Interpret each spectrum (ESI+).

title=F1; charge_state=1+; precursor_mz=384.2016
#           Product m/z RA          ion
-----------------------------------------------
1           117.0911    100         C6H13O2+
2           175.1330    34          C9H19O3+
3           243.1382    11          C16H19O2+
4           271.1330    11          C17H19O3+
5           285.1485    15          C18H21O3+ (CH9NO4 lost)
6           289.1434    14          C17H21O4+ (C2H9NO3 lost)
7           303.1589    27          C18H23O4+ (CH7NO3 lost)
8           307.1541    11          C17H23O5+ (C2H7NO2 lost)
9           313.1430    11          C19H21O4+ (H9NO3 lost)
10          321.1338    14          C17H21O6+ (C2H9NO lost)
11          321.1699    19          C18H25O5+ (CH5NO2 lost)
12          331.1540    30          C19H23O5+ (2 H2O + NH3 lost)
13          335.1127    12
14          349.1274    24
15          349.1648    39          C19H25O6+ (H2O + NH3 lost)
16          367.1342    18
17          367.1776    30
18          367.2693    31
-> C19H30NO7+; most likely C19H26O7 as [M+NH4]+. No structure assigned. It comes off at 377 s.

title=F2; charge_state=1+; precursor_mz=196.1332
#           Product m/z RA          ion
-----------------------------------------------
1           105.0699    3
2           107.0855    2
3           108.0808    1
4           122.0965    2
5           133.0648    3
6           136.0755    1
7           149.9620    1
8           150.0915    10          C9H12NO+ (C2H6O lost)
9           150.1276    3
10          152.1071    2
11          163.0996    2
12          164.1070    6           C10H14NO+ (CH4O lost)
13          178.1228    100         C11H16NO+ (H2O lost)
14          196.1333    84          C11H18NO2+ (precursor)
-> Ion formula C11H18NO2+; adduct and structure open. It comes off at 378 s.

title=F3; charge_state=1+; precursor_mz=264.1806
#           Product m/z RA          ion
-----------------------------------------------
1           95.0857     62          C7H11+
2           97.1012     6           C7H13+
3           103.0390    25          C4H7O3+
4           113.0597    54          C6H9O2+
5           123.0804    6           C8H11O+
6           125.0962    14          C8H13O+
7           131.0703    5           C6H11O3+
8           141.0912    30          C8H13O2+
9           143.1067    6           C8H15O2+
10          157.1225    8           C9H17O2+
11          159.1017    51          C8H15O3+
12          173.1174    19          C9H17O3+ (C3H9NO2 lost)
13          175.1329    8           C9H19O3+ (C3H7NO2 lost)
14          204.1029    4
15          215.1281    100         C11H19O4+ (CH7NO lost)
16          218.1186    5
17          246.1134    7
18          247.1548    21          C12H23O5+ (NH3 lost)
-> C12H26NO5+; most likely C12H22O5 as [M+NH4]+. No structure assigned. It comes off at 378 s.

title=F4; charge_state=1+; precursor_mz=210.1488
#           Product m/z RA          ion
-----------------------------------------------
1           81.0699     3
2           93.0700     3           C7H9+
3           95.0491     3
4           107.0856    3
5           110.0601    3
6           136.0756    7           C8H10NO+ (C4H10O lost)
7           139.1230    4
8           140.0704    3
9           146.0299    3
10          149.0837    4
11          149.0961    3           C10H13O+ (C2H7NO lost)
12          150.0914    39          C9H12NO+ (C3H8O lost)
13          154.0859    6           C8H12NO2+ (C4H8 lost)
14          164.1066    2
15          167.1547    3
16          182.1538    7           C11H20NO+ (CO lost)
17          192.1383    80          C12H18NO+ (H2O lost)
18          210.1488    100         C12H20NO2+ (precursor)
-> C12H20NO2+; most likely C12H19NO2 as [M+H]+. No structure assigned. It comes off at 378 s.

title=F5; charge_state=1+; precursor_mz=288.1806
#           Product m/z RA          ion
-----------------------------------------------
1           96.0809     22          C6H10N+
2           109.1014    4
3           111.0443    8           C6H7O2+
4           114.0915    78          C6H12NO+
5           115.0754    4           C6H11O2+
6           117.0548    100         C5H9O3+
7           121.0651    6           C8H9O+
8           129.0911    18          C7H13O2+
9           146.1176    9           C7H16NO2+
10          165.0909    5
11          178.1227    6           C11H16NO+
12          206.1177    21          C12H16NO2+ (C2H10O3 lost)
13          224.1285    33          C12H18NO3+ (C2H8O2 lost)
14          228.1598    13          C12H22NO3+ (C2H4O2 lost)
15          253.1439    5           C14H21O4+ (H2O + NH3 lost)
16          256.1546    35          C13H22NO4+ (CH4O lost)
17          271.1544    6           C14H23O5+ (NH3 lost)
18          288.1844    9
-> Ion formula C14H26NO5+; adduct and structure open. It comes off at 379 s.

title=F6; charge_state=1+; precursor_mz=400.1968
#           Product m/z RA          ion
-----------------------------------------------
1           149.0234    29          C8H5O3+
2           155.0704    11          C8H11O3+
3           165.0913    9           C10H13O2+
4           173.0811    100         C8H13O4+
5           193.0495    17          C10H9O4+
6           301.1800    12
7           305.1386    12          C17H21O5+ (C2H9NO3 lost)
8           319.1541    19          C18H23O5+ (CH7NO3 lost)
9           319.1911    11
10          329.1753    10
11          333.1331    9           C18H21O6+ (CH9NO2 lost)
12          337.1646    11          C18H25O6+ (CH5NO2 lost)
13          347.1484    11          C19H23O6+ (2 H2O + NH3 lost)
14          347.1858    22
15          351.1442    9           C18H23O7+ (CH7NO lost)
16          365.1587    26          C19H25O7+ (H2O + NH3 lost)
17          365.1970    25
18          383.1701    13          C19H27O8+ (NH3 lost)
-> C19H30NO8+; most likely C19H26O8 as [M+NH4]+. No structure assigned. It comes off at 382 s.

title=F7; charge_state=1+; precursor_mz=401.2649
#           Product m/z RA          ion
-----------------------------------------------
1           83.0857     2
2           100.0758    2
3           100.1121    28          C6H14N+
4           111.0441    10          C6H7O2+
5           114.0915    3
6           128.0707    10          C6H10NO2+
7           140.0706    5           C7H10NO2+
8           143.0705    2
9           182.1541    24          C11H20NO+
10          209.1651    3
11          210.1490    100         C12H20NO2+
12          227.1757    7           C12H23N2O2+
13          228.1597    14          C12H22NO3+
14          242.1752    29          C13H24NO3+
15          259.2018    12          C13H27N2O3+
16          337.2124    25          C18H29N2O4+ (C2H8O2 lost)
17          369.2388    32          C19H33N2O5+ (CH4O lost)
18          401.2650    20          C20H37N2O6+ (precursor)
-> C20H37N2O6+; most likely C20H36N2O6 as [M+H]+. No structure assigned. It comes off at 384 s.
Structure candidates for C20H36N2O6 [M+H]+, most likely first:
COC(=O)CCCCC(=O)NCCCCCCNC(=O)CCCCC(=O)OC 24%
O=C(O)CCCCCC(=O)NCCCCCCNC(=O)CCCCCC(=O)O 3%
something else 73%

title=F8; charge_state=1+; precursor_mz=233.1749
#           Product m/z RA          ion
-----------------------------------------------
1           79.0545     10          C6H7+
2           81.0701     69          C6H9+
3           95.0856     9           C7H11+
4           97.0649     38          C6H9O+
5           99.0806     47          C6H11O+
6           111.0442    7           C6H7O2+
7           115.0755    100         C6H11O2+
8           117.0912    15          C6H13O2+
9           119.0857    10          C9H11+
10          145.1015    10          C11H13+ (CH12O4 lost)
11          155.1068    6           C9H15O2+ (C3H10O2 lost)
12          157.1225    71          C9H17O2+ (C3H8O2 lost)
13          159.1171    9
14          173.0961    11
15          173.1327    8
16          175.1120    8
17          187.1120    9
18          215.1077    9
-> Ion formula C12H25O4+; adduct and structure open. It comes off at 384 s.

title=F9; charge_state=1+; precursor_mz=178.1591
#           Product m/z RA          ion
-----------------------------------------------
1           85.1014     14          C6H13+ (C6H7N lost)
2           94.0653     100         C6H8N+ (C6H12 lost)
3           178.1592    14          C12H20N+ (precursor)
-> C12H20N+; most likely C12H19N as [M+H]+. No structure assigned. It comes off at 385 s.

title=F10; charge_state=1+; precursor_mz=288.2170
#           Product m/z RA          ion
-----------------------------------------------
1           96.0810     26          C6H10N+
2           111.0804    13          C7H11O+
3           114.0915    100         C6H12NO+
4           117.0546    29          C5H9O3+
5           129.0910    23          C7H13O2+
6           139.1117    30          C9H15O+
7           156.1385    27          C9H18NO+
8           165.0915    20
9           174.1491    89          C9H20NO2+
10          193.0860    18
11          206.1183    23
12          211.0968    14
13          221.1171    24
14          224.1289    43
15          228.1603    18          C12H22NO3+ (C3H8O lost)
16          239.0923    19
17          239.1281    31
18          256.1543    49
-> Ion formula C15H30NO4+; adduct and structure open. It comes off at 385 s.

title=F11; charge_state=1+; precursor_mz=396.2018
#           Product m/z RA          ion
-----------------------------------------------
1           241.1225    21
2           255.1385    19          C17H19O2+
3           269.1538    23          C18H21O2+
4           283.1336    20          C18H19O3+
5           287.1638    21          C18H23O3+
6           297.1480    23          C19H21O3+ (CH9NO4 lost)
7           301.1437    32          C18H21O4+ (C2H9NO3 lost)
8           315.1595    57          C19H23O4+ (CH7NO3 lost)
9           319.1537    26          C18H23O5+ (C2H7NO2 lost)
10          333.1330    24          C18H21O6+ (C2H9NO lost)
11          333.1699    57          C19H25O5+ (CH5NO2 lost)
12          343.1543    58          C20H23O5+ (2 H2O + NH3 lost)
13          361.1270    34
14          361.1651    100         C20H25O6+ (H2O + NH3 lost)
15          361.2032    18
16          379.1341    40
17          379.1776    87
18          396.2028    22          C20H30NO7+ (precursor)
-> C20H30NO7+; most likely C20H26O7 as [M+NH4]+. No structure assigned. It comes off at 385 s.

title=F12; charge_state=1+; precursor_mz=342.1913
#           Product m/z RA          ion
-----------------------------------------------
1           133.1011    17          C10H13+
2           165.0914    18          C10H13O2+
3           201.1275    16          C14H17O+
4           229.1225    19          C15H17O2+
5           233.1539    19          C15H21O2+
6           243.1379    25          C16H19O2+ (CH9NO4 lost)
7           247.1329    21          C15H19O3+ (C2H9NO3 lost)
8           261.1485    61          C16H21O3+ (CH7NO3 lost)
9           265.1437    41          C15H21O4+ (C2H7NO2 lost)
10          275.1278    19          C16H19O4+ (CH9NO2 lost)
11          279.1226    18          C15H19O5+ (C2H9NO lost)
12          279.1591    46          C16H23O4+ (CH5NO2 lost)
13          289.1445    62          C17H21O4+ (2 H2O + NH3 lost)
14          307.1179    25
15          307.1540    100         C17H23O5+ (H2O + NH3 lost)
16          310.1284    16
17          325.1278    22
18          325.1646    100         C17H25O6+ (NH3 lost)
-> C17H28NO6+; most likely C17H24O6 as [M+NH4]+. No structure assigned. It comes off at 385 s.

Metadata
Source given for the study: environmental samples
Acquired on: Q Exactive
Setting: coral reef
Material: reef water dissolved organic matter
Dataset: Moorea2021 Diel PearlJam Recharge
